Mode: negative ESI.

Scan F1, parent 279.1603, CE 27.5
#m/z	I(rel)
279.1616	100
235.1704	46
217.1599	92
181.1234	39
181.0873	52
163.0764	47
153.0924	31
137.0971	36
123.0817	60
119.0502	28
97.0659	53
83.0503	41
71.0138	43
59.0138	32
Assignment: C16H23O4-; most likely C16H24O4 as [M-H]-. No structure assigned.
Peak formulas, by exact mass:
- m/z 59.0138 C2H3O2-
- m/z 71.0138 C3H3O2-
- m/z 83.0503 C5H7O- (C11H16O3 lost)
- m/z 97.0659 C6H9O- (C10H14O3 lost)
- m/z 119.0502 C8H7O- (C8H16O3 lost)
- m/z 123.0817 C8H11O- (C8H12O3 lost)
- m/z 137.0971 C9H13O- (C7H10O3 lost)
- m/z 153.0924 C9H13O2- (C7H10O2 lost)
- m/z 163.0764 C10H11O2- (C6H12O2 lost)
- m/z 181.0873 C10H13O3- (C6H10O lost)
- m/z 181.1234 C11H17O2- (C5H6O2 lost)
- m/z 217.1599 C15H21O- (CH2O3 lost)
- m/z 235.1704 C15H23O2- (CO2 lost)
- m/z 279.1616 precursor

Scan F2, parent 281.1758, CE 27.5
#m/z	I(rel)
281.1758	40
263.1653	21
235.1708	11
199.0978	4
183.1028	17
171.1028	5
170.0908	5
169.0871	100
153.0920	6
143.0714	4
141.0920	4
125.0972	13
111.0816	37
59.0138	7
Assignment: Composition C16H25O4-; not identified further.
Peak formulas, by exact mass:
- m/z 59.0138 C2H3O2-
- m/z 111.0816 C7H11O- (C9H14O3 lost)
- m/z 125.0972 C8H13O- (C8H12O3 lost)
- m/z 141.0920 C8H13O2- (C8H12O2 lost)
- m/z 153.0920 C9H13O2- (C7H12O2 lost)
- m/z 169.0871 C9H13O3- (C7H12O lost)
- m/z 171.1028 C9H15O3- (C7H10O lost)
- m/z 183.1028 C10H15O3- (C6H10O lost)
- m/z 235.1708 C15H23O2- (CH2O2 lost)
- m/z 263.1653 C16H23O3- (H2O lost)
- m/z 281.1758 precursor

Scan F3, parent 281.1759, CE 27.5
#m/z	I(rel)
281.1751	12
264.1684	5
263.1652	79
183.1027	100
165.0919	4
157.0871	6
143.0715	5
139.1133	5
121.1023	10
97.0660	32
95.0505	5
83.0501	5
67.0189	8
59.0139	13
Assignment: Composition C16H25O4-; not identified further.
Peak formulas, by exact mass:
- m/z 59.0139 C2H3O2-
- m/z 67.0189 C4H3O-
- m/z 83.0501 C5H7O- (C11H18O3 lost)
- m/z 95.0505 C6H7O- (C10H18O3 lost)
- m/z 97.0660 C6H9O- (C10H16O3 lost)
- m/z 121.1023 C9H13- (C7H12O4 lost)
- m/z 139.1133 C9H15O- (C7H10O3 lost)
- m/z 143.0715 C7H11O3- (C9H14O lost)
- m/z 157.0871 C8H13O3- (C8H12O lost)
- m/z 165.0919 C10H13O2- (C6H12O2 lost)
- m/z 183.1027 C10H15O3- (C6H10O lost)
- m/z 263.1652 C16H23O3- (H2O lost)
- m/z 281.1751 precursor

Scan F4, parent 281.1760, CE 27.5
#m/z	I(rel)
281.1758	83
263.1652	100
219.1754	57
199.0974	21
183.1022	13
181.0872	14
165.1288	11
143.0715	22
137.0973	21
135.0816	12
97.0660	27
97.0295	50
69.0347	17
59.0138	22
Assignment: Composition C16H25O4-; not identified further.
Peak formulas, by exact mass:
- m/z 59.0138 C2H3O2-
- m/z 69.0347 C4H5O-
- m/z 97.0295 C5H5O2- (C11H20O2 lost)
- m/z 97.0660 C6H9O- (C10H16O3 lost)
- m/z 135.0816 C9H11O- (C7H14O3 lost)
- m/z 137.0973 C9H13O- (C7H12O3 lost)
- m/z 143.0715 C7H11O3- (C9H14O lost)
- m/z 165.1288 C11H17O- (C5H8O3 lost)
- m/z 181.0872 C10H13O3- (C6H12O lost)
- m/z 183.1022 C10H15O3- (C6H10O lost)
- m/z 199.0974 C10H15O4- (C6H10 lost)
- m/z 219.1754 C15H23O- (CH2O3 lost)
- m/z 263.1652 C16H23O3- (H2O lost)
- m/z 281.1758 precursor

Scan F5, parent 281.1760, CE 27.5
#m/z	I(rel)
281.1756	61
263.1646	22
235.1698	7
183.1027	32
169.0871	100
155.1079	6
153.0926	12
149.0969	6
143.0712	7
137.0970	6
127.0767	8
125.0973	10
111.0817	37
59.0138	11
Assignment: Composition C16H25O4-; not identified further.
Peak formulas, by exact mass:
- m/z 59.0138 C2H3O2-
- m/z 111.0817 C7H11O- (C9H14O3 lost)
- m/z 125.0973 C8H13O- (C8H12O3 lost)
- m/z 127.0767 C7H11O2- (C9H14O2 lost)
- m/z 137.0970 C9H13O- (C7H12O3 lost)
- m/z 143.0712 C7H11O3- (C9H14O lost)
- m/z 149.0969 C10H13O- (C6H12O3 lost)
- m/z 153.0926 C9H13O2- (C7H12O2 lost)
- m/z 155.1079 C9H15O2- (C7H10O2 lost)
- m/z 169.0871 C9H13O3- (C7H12O lost)
- m/z 183.1027 C10H15O3- (C6H10O lost)
- m/z 281.1756 precursor

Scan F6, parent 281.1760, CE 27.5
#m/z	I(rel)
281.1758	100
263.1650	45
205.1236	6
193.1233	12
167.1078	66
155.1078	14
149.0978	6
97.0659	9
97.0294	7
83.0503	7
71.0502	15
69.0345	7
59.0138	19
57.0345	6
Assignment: Composition C16H25O4-; not identified further.
Peak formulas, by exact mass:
- m/z 57.0345 C3H5O-
- m/z 59.0138 C2H3O2-
- m/z 69.0345 C4H5O-
- m/z 71.0502 C4H7O-
- m/z 83.0503 C5H7O- (C11H18O3 lost)
- m/z 97.0294 C5H5O2- (C11H20O2 lost)
- m/z 97.0659 C6H9O- (C10H16O3 lost)
- m/z 149.0978 C10H13O- (C6H12O3 lost)
- m/z 155.1078 C9H15O2- (C7H10O2 lost)
- m/z 167.1078 C10H15O2- (C6H10O2 lost)
- m/z 193.1233 C12H17O2- (C4H8O2 lost)
- m/z 205.1236 C13H17O2- (C3H8O2 lost)
- m/z 263.1650 C16H23O3- (H2O lost)
- m/z 281.1758 precursor

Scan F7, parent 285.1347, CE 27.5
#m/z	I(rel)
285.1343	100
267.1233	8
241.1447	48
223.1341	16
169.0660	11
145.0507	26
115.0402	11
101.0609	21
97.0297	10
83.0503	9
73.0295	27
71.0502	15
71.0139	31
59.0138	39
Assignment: C14H21O6-; most likely C14H22O6 as [M-H]-. No structure assigned.
Peak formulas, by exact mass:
- m/z 59.0138 C2H3O2-
- m/z 71.0139 C3H3O2-
- m/z 71.0502 C4H7O-
- m/z 73.0295 C3H5O2-
- m/z 83.0503 C5H7O-
- m/z 97.0297 C5H5O2- (C9H16O4 lost)
- m/z 101.0609 C5H9O2- (C9H12O4 lost)
- m/z 115.0402 C5H7O3- (C9H14O3 lost)
- m/z 145.0507 C6H9O4- (C8H12O2 lost)
- m/z 169.0660 C12H9O- (C2H12O5 lost)
- m/z 223.1341 C13H19O3- (CH2O3 lost)
- m/z 241.1447 C13H21O4- (CO2 lost)
- m/z 285.1343 precursor

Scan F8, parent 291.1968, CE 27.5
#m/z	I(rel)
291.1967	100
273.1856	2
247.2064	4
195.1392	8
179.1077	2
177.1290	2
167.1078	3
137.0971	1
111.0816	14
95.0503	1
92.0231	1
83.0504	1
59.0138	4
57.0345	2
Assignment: Composition C18H27O3-; not identified further. Likely class: Fatty Acyls.
Peak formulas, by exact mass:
- m/z 57.0345 C3H5O-
- m/z 59.0138 C2H3O2-
- m/z 83.0504 C5H7O-
- m/z 95.0503 C6H7O- (C12H20O2 lost)
- m/z 111.0816 C7H11O- (C11H16O2 lost)
- m/z 137.0971 C9H13O- (C9H14O2 lost)
- m/z 167.1078 C10H15O2- (C8H12O lost)
- m/z 177.1290 C12H17O- (C6H10O2 lost)
- m/z 179.1077 C11H15O2- (C7H12O lost)
- m/z 195.1392 C12H19O2- (C6H8O lost)
- m/z 247.2064 C17H27O- (CO2 lost)
- m/z 291.1967 precursor

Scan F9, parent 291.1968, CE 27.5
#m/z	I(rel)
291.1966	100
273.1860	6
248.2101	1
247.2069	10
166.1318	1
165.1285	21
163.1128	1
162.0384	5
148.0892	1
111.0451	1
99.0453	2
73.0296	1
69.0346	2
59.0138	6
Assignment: Composition C18H27O3-; not identified further. Likely class: Fatty Acyls.
Peak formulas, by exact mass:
- m/z 59.0138 C2H3O2-
- m/z 69.0346 C4H5O-
- m/z 73.0296 C3H5O2-
- m/z 99.0453 C5H7O2- (C13H20O lost)
- m/z 111.0451 C6H7O2- (C12H20O lost)
- m/z 163.1128 C11H15O- (C7H12O2 lost)
- m/z 165.1285 C11H17O- (C7H10O2 lost)
- m/z 247.2069 C17H27O- (CO2 lost)
- m/z 273.1860 C18H25O2- (H2O lost)
- m/z 291.1966 precursor

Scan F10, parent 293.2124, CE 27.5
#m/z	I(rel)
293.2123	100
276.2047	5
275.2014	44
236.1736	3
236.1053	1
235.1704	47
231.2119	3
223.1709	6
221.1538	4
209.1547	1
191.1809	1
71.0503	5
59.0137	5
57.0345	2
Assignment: Composition C18H29O3-; not identified further. Likely class: Fatty Acyls.
Peak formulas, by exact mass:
- m/z 59.0137 C2H3O2-
- m/z 71.0503 C4H7O-
- m/z 223.1709 C14H23O2- (C4H6O lost)
- m/z 231.2119 C17H27- (CH2O3 lost)
- m/z 235.1704 C15H23O2- (C3H6O lost)
- m/z 275.2014 C18H27O2- (H2O lost)
- m/z 293.2123 precursor

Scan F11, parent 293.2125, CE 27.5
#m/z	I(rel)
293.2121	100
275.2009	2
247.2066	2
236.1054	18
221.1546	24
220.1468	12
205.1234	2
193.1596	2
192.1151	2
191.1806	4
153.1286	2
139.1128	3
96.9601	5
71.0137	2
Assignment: Composition C18H29O3-; not identified further.
Peak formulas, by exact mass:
- m/z 71.0137 C3H3O2-
- m/z 139.1128 C9H15O- (C9H14O2 lost)
- m/z 153.1286 C10H17O- (C8H12O2 lost)
- m/z 191.1806 C14H23- (C4H6O3 lost)
- m/z 193.1596 C13H21O- (C5H8O2 lost)
- m/z 205.1234 C13H17O2- (C5H12O lost)
- m/z 220.1468 C14H20O2-•
- m/z 221.1546 C14H21O2- (C4H8O lost)
- m/z 247.2066 C17H27O- (CH2O2 lost)
- m/z 293.2121 precursor

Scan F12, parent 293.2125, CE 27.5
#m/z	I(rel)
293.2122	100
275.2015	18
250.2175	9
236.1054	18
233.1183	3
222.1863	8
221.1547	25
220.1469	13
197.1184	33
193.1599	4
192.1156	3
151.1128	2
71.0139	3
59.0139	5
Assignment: Composition C18H29O3-; not identified further. Likely class: Fatty Acyls.
Peak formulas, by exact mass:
- m/z 59.0139 C2H3O2-
- m/z 71.0139 C3H3O2-
- m/z 151.1128 C10H15O- (C8H14O2 lost)
- m/z 193.1599 C13H21O- (C5H8O2 lost)
- m/z 197.1184 C11H17O3- (C7H12 lost)
- m/z 220.1469 C14H20O2-•
- m/z 221.1547 C14H21O2- (C4H8O lost)
- m/z 275.2015 C18H27O2- (H2O lost)
- m/z 293.2122 precursor

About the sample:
Species named by the depositors: Raphanus sativus
MS platform: Q Exactive
Data set: Reference metabolome of Raphanus sativus, several tissues, redundant spectra removed
